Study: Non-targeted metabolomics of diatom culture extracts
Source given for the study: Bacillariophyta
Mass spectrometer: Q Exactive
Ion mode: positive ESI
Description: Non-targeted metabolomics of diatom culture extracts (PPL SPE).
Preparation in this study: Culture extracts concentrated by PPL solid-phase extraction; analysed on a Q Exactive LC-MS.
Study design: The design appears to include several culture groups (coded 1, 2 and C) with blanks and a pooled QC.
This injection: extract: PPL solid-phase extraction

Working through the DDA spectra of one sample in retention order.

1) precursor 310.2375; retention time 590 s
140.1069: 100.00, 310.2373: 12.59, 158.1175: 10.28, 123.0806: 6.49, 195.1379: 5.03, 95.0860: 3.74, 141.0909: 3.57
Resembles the [M+H]+ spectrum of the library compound (O=C(CCCCCCCCCO)Nc1ccc(O)cc1, m/z 280.1907); the precursor differs by +C2H6. 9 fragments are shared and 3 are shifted. That gives C18H31NO3 ([M+H]+). The scaffold is a hypothesis.
Peak assignments: 310.2373 C18H32NO3+ (precursor); 140.1069 C8H14NO+; 95.0860 C7H11+

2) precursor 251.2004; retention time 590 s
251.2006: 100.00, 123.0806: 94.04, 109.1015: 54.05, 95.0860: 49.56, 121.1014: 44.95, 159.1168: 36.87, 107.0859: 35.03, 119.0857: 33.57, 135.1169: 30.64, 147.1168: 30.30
The ion is C16H27O2+.
Peak assignments: 251.2006 C16H27O2+ (precursor); 147.1168 C11H15+; 135.1169 C10H15+; 119.0857 C9H11+; 109.1015 C8H13+; 107.0859 C8H11+; 95.0860 C7H11+

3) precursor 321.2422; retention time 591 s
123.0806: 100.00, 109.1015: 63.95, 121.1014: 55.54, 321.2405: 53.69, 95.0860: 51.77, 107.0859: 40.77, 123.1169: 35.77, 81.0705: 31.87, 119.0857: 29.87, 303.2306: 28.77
[M+H]+ of C20H32O3. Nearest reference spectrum 6-Oxocativic acid, CC1=CC(=O)C2C(C)(C)CCCC2(C)C1CCC(C)CC(=O)O; the fit is partial, so an isomer is as likely. Alternative with the same formula: CC1=C(CCC(C)CC(=O)O)C2(C)CCCC(C)(C)C2C(=O)C1.
Peak assignments: 321.2405 C20H33O3+ (precursor); 123.1169 C9H15+; 119.0857 C9H11+; 109.1015 C8H13+; 107.0859 C8H11+; 95.0860 C7H11+; 81.0705 C6H9+

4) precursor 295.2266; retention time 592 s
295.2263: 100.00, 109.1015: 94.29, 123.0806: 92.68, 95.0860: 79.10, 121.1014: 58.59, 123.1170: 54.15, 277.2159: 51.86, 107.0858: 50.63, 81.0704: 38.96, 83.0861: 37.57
The ion is C18H31O3+.
Peak assignments: 295.2263 C18H31O3+ (precursor); 277.2159 C18H29O2+; 123.1170 C9H15+; 109.1015 C8H13+; 107.0858 C8H11+; 95.0860 C7H11+; 83.0861 C6H11+; 81.0704 C6H9+

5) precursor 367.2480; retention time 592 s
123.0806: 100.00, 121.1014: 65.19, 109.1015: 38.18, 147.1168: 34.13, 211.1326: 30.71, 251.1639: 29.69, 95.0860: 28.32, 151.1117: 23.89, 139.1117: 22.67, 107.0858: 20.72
Likely formula C21H34O5 ([M+H]+, ion C21H35O5+).
Peak assignments: 251.1639 C15H23O3+; 211.1326 C12H19O3+; 151.1117 C10H15O+; 147.1168 C11H15+; 139.1117 C9H15O+; 109.1015 C8H13+; 107.0858 C8H11+; 95.0860 C7H11+

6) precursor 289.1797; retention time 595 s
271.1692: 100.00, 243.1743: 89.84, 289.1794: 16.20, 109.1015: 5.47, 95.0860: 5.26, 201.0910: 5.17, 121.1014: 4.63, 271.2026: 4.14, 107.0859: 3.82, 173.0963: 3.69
The ion is C18H25O3+.
Peak assignments: 289.1794 C18H25O3+ (precursor); 271.1692 C18H23O2+; 243.1743 C17H23O+; 201.0910 C13H13O2+; 109.1015 C8H13+; 95.0860 C7H11+

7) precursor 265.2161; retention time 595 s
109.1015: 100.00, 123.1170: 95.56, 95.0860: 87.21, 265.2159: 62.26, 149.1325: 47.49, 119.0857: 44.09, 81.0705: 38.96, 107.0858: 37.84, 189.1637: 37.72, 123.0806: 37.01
The ion is C17H29O2+.
Peak assignments: 265.2159 C17H29O2+ (precursor); 189.1637 C14H21+; 149.1325 C11H17+; 123.1170 C9H15+; 119.0857 C9H11+; 109.1015 C8H13+; 107.0858 C8H11+; 95.0860 C7H11+; 81.0705 C6H9+

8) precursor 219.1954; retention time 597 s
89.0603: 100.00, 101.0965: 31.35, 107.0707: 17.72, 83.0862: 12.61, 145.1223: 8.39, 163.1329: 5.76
The ion is C12H27O3+.
Peak assignments: 163.1329 C8H19O3+; 145.1223 C8H17O2+; 107.0707 C4H11O3+; 101.0965 C6H13O+; 83.0862 C6H11+

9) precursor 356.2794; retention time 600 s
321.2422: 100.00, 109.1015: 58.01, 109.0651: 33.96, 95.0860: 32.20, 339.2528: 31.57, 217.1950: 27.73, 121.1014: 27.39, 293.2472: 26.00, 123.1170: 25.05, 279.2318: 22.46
Likely formula C20H34O4 ([M+NH4]+, ion C20H38NO4+).
Peak assignments: 339.2528 C20H35O4+; 321.2422 C20H33O3+; 293.2472 C19H33O2+; 279.2318 C18H31O2+; 123.1170 C9H15+; 109.1015 C8H13+; 109.0651 C7H9O+; 95.0860 C7H11+

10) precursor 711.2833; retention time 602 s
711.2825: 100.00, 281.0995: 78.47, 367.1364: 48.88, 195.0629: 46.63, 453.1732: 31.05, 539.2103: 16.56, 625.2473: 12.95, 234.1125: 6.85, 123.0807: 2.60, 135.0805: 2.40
The ion is C32H48NaO16+.
Peak assignments: 711.2825 C32H48NaO16+ (precursor); 625.2473 C28H42NaO14+; 539.2103 C24H36NaO12+; 453.1732 C20H30NaO10+; 367.1364 C16H24NaO8+; 281.0995 C12H18NaO6+; 195.0629 C8H12NaO4+

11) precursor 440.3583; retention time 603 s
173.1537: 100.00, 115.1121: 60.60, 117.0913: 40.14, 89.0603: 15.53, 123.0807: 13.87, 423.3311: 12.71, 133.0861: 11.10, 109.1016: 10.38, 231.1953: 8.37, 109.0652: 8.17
Likely formula C22H46O7 ([M+NH4]+, ion C22H50NO7+). Class: Organooxygen compounds.
Ranked candidates for C22H46O7 [M+NH4]+: CCCCOCC(C)OCC(C)OCC(C)OCC(C)OCC(C)OCC(C)O 0.24; CCCCOC(C)COC(C)COC(C)COC(C)COC(C)COC(C)CO 0.07; none of these 0.69
Peak assignments: 231.1953 C13H27O3+; 173.1537 C10H21O2+; 133.0861 C6H13O3+; 117.0913 C6H13O2+; 115.1121 C7H15O+; 109.1016 C8H13+; 109.0652 C7H9O+; 89.0603 C4H9O2+

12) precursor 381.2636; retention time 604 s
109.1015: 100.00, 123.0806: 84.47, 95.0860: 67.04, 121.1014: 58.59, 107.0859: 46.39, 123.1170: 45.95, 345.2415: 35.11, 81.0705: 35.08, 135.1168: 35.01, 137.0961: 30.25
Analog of Muronic acid (C=C1C(=O)OC(CCCCCCCCCCCCCC(C)=O)C1C(=O)O); mass difference +14.0157, +CH2. 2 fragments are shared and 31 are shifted. Likely C22H36O5, observed as [M+H]+. The scaffold is a hypothesis.
Peak assignments: 137.0961 C9H13O+; 135.1168 C10H15+; 123.1170 C9H15+; 109.1015 C8H13+; 107.0859 C8H11+; 95.0860 C7H11+; 81.0705 C6H9+
